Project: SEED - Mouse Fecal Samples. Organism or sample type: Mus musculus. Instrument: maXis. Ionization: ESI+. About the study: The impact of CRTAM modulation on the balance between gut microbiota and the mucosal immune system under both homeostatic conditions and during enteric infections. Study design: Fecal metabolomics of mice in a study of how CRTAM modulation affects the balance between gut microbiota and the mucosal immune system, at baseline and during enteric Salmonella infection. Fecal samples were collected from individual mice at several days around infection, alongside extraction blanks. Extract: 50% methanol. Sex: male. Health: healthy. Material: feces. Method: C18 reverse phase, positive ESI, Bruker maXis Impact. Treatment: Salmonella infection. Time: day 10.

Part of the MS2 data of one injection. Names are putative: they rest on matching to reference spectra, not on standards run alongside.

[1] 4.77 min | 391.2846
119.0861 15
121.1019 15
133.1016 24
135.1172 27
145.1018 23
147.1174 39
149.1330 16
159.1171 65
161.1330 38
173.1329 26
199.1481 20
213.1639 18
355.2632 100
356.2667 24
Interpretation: Ion C24H39O4+, likely [M+H]+ of C24H38O4; structure open. (p = 0.81).
Ranked candidates: CC(CCC(=O)O)C1CCC2C3CC(=O)C4CC(O)CCC4(C)C3CCC12C as [M+H]+ (0.16); 3beta,7beta-Dihydroxychol-5-en-24-oic Acid, CC(CCC(=O)O)C1CCC2C3C(O)C=C4CC(O)CCC4(C)C3CCC12C as [M+H]+ (0.06); Muricholic acid, CC(CCC(=O)O)C1CCC2C3C(O)C(O)C4CC(O)CCC4(C)C3CCC12C as [M+H-H2O]+ (0.04); 12alpha-hydroxy-3-oxo-5beta-cholan-24-oate, CC(CCC(=O)O)C1CCC2C3CCC4CC(=O)CCC4(C)C3CC(O)C12C as [M+H]+ (0.04); something else (0.70)
Peaks: 355.2632 = C24H35O2+ loss of 2 H2O; 213.1639 = C16H21+; 199.1481 = C15H19+; 173.1329 = C13H17+; 161.1330 = C12H17+; 159.1171 = C12H15+; 149.1330 = C11H17+; 147.1174 = C11H15+; 145.1018 = C11H13+; 135.1172 = C10H15+; 133.1016 = C10H13+; 121.1019 = C9H13+; 119.0861 = C9H11+

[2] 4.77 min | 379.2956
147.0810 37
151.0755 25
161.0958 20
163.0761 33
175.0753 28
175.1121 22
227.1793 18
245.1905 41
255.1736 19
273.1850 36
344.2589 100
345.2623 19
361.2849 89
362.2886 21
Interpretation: Ion C22H39N2O3+, likely [M+H]+ of C22H38N2O3; structure open. (p = 0.88).
Peaks: 361.2849 = C22H37N2O2+ loss of H2O; 344.2589 = C22H34NO2+ loss of H2O + NH3; 245.1905 = C17H25O+; 175.1121 = C12H15O+; 175.0753 = C11H11O2+; 163.0761 = C10H11O2+; 161.0958 = C11H13O+; 151.0755 = C9H11O2+; 147.0810 = C10H11O+

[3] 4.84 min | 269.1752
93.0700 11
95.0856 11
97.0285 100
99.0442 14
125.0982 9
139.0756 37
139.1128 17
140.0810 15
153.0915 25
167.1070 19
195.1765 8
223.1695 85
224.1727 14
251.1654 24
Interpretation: Ion C15H25O4+, likely [M+H]+ of C15H24O4; structure open. (p = 0.83).
Peaks: 251.1654 = C15H23O3+ loss of H2O; 223.1695 = C14H23O2+ loss of CH2O2; 167.1070 = C10H15O2+; 153.0915 = C9H13O2+; 139.1128 = C9H15O+; 139.0756 = C8H11O2+; 99.0442 = C5H7O2+; 97.0285 = C5H5O2+; 95.0856 = C7H11+; 93.0700 = C7H9+

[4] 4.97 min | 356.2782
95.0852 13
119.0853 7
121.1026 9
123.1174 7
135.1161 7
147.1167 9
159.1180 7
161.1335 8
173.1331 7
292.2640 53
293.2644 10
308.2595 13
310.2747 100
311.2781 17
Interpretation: Ion C20H38NO4+, likely [M+H]+ of C20H37NO4; structure open. (p = 0.92).
Ranked candidates for C20H37NO4 [M+H]+: NC(CCCCCCCCC=CCCCCCCCC(=O)O)C(=O)O (in silico) (0.15); 18-(carboxymethylamino)octadec-9-enoic acid, O=C(O)CCCCCCCC=CCCCCCCCCNCC(=O)O (0.11); something else (0.74)
Peaks: 310.2747 = C19H36NO2+ loss of CH2O2; 308.2595 = C19H34NO2+ loss of CH4O2; 292.2640 = C19H34NO+ loss of CH2O2 + H2O; 173.1331 = C13H17+; 161.1335 = C12H17+; 159.1180 = C12H15+; 147.1167 = C11H15+; 123.1174 = C9H15+; 119.0853 = C9H11+; 95.0852 = C7H11+

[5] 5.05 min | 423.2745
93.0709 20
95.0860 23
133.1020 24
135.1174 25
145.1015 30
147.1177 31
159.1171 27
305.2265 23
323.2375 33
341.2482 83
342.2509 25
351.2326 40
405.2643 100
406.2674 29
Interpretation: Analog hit: 12-Ketolithocholic acid | CC(CCC(=O)O)C1CCC2C3CCC4CC(O)CCC4(C)C3CC(=O)C12C | [M+H]+ | delta +31.9898 | +O2. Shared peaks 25, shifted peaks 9. Ion C24H39O6+, neutral C24H38O6. Treat the relationship as a lead only.
Peaks: 405.2643 = C24H37O5+ loss of H2O; 351.2326 = C24H31O2+ loss of H8O4; 341.2482 = C23H33O2+ loss of CH6O4; 159.1171 = C12H15+; 147.1177 = C11H15+; 145.1015 = C11H13+; 135.1174 = C10H15+; 133.1020 = C10H13+; 95.0860 = C7H11+; 93.0709 = C7H9+

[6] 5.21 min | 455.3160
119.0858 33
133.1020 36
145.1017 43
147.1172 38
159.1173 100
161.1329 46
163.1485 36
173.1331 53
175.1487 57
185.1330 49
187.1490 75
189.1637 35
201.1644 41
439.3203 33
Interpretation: The ion is C29H43O4+. (p = 0.99).
Peaks: 201.1644 = C15H21+; 189.1637 = C14H21+; 187.1490 = C14H19+; 185.1330 = C14H17+; 175.1487 = C13H19+; 173.1331 = C13H17+; 163.1485 = C12H19+; 161.1329 = C12H17+; 159.1173 = C12H15+; 147.1172 = C11H15+; 145.1017 = C11H13+; 133.1020 = C10H13+; 119.0858 = C9H11+

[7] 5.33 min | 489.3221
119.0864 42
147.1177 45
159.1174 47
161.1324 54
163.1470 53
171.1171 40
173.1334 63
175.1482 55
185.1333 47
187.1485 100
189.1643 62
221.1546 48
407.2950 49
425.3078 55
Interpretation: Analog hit: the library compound | CC1CCC2(C(=O)O)CCC3(C)C(=CCC4C5(C)C(O)C(O)C(O)C(C)(C)C5CCC43C)C2C1(C)O | [M+H]+ | delta -16.0313 | -CH4. (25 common, 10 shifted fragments) That gives C29H44O6 ([M+H]+). The formula is firmer than the structure.
Peaks: 425.3078 = C28H41O3+ loss of CH2O2 + H2O; 407.2950 = C28H39O2+ loss of CH6O4; 189.1643 = C14H21+; 187.1485 = C14H19+; 185.1333 = C14H17+; 175.1482 = C13H19+; 173.1334 = C13H17+; 171.1171 = C13H15+; 161.1324 = C12H17+; 159.1174 = C12H15+; 147.1177 = C11H15+; 119.0864 = C9H11+

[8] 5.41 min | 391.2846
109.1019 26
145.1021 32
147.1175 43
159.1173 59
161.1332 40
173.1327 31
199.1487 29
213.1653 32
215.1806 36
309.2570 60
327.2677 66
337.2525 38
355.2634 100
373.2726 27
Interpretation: 12-Ketolithocholic acid, C24H38O4, [M+H]+, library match (level 2). SMILES CC(CCC(=O)O)C1CCC2C3CCC4CC(O)CCC4(C)C3CC(=O)C12C.
Peaks: 355.2634 = C24H35O2+ loss of 2 H2O; 337.2525 = C24H33O+ loss of 3 H2O; 215.1806 = C16H23+; 213.1653 = C16H21+; 199.1487 = C15H19+; 173.1327 = C13H17+; 161.1332 = C12H17+; 159.1173 = C12H15+; 147.1175 = C11H15+; 145.1021 = C11H13+; 109.1019 = C8H13+

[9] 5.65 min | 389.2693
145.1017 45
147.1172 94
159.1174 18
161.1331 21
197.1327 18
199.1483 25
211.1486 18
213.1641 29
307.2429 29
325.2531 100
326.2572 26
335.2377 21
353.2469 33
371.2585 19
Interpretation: The ion is C24H37O4+. Likely class: Steroids and steroid derivatives. (p = 1.00).
Peaks: 371.2585 = C24H35O3+ loss of H2O; 335.2377 = C24H31O+ loss of 3 H2O; 325.2531 = C23H33O+ loss of CH2O2 + H2O; 307.2429 = C23H31+ loss of CH6O4; 213.1641 = C16H21+; 211.1486 = C16H19+; 199.1483 = C15H19+; 197.1327 = C15H17+; 161.1331 = C12H17+; 159.1174 = C12H15+; 147.1172 = C11H15+; 145.1017 = C11H13+

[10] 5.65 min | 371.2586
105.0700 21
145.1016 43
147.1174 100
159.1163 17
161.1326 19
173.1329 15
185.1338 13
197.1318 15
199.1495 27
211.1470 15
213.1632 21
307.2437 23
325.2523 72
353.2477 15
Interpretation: The ion is C24H35O3+. (p = 1.00) Co-elutes with 9, which gives this ion as a fragment: possibly formed in the source.
Peaks: 353.2477 = C24H33O2+ loss of H2O; 325.2523 = C23H33O+ loss of CH2O2; 307.2437 = C23H31+ loss of CH2O2 + H2O; 199.1495 = C15H19+; 185.1338 = C14H17+; 173.1329 = C13H17+; 161.1326 = C12H17+; 147.1174 = C11H15+; 145.1016 = C11H13+; 105.0700 = C8H9+

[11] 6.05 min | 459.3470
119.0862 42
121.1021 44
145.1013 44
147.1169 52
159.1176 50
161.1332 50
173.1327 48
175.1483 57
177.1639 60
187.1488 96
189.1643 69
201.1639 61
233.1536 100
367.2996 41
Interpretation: Ion C29H47O4+, likely [M+H]+ of C29H46O4; structure open. Likely class: Prenol lipids. (p = 0.97).
Peaks: 367.2996 = C26H39O+ loss of C3H8O3; 233.1536 = C15H21O2+; 201.1639 = C15H21+; 189.1643 = C14H21+; 187.1488 = C14H19+; 177.1639 = C13H21+; 175.1483 = C13H19+; 173.1327 = C13H17+; 161.1332 = C12H17+; 159.1176 = C12H15+; 147.1169 = C11H15+; 145.1013 = C11H13+; 121.1021 = C9H13+; 119.0862 = C9H11+

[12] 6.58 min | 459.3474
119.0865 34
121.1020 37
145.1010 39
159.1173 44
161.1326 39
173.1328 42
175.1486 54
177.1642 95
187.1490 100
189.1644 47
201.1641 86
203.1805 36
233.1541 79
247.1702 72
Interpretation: Ion C29H47O4+, likely [M+H]+ of C29H46O4; structure open. (p = 0.99).
Peaks: 247.1702 = C16H23O2+; 233.1541 = C15H21O2+; 203.1805 = C15H23+; 201.1641 = C15H21+; 189.1644 = C14H21+; 187.1490 = C14H19+; 177.1642 = C13H21+; 175.1486 = C13H19+; 173.1328 = C13H17+; 161.1326 = C12H17+; 159.1173 = C12H15+; 145.1010 = C11H13+; 121.1020 = C9H13+; 119.0865 = C9H11+
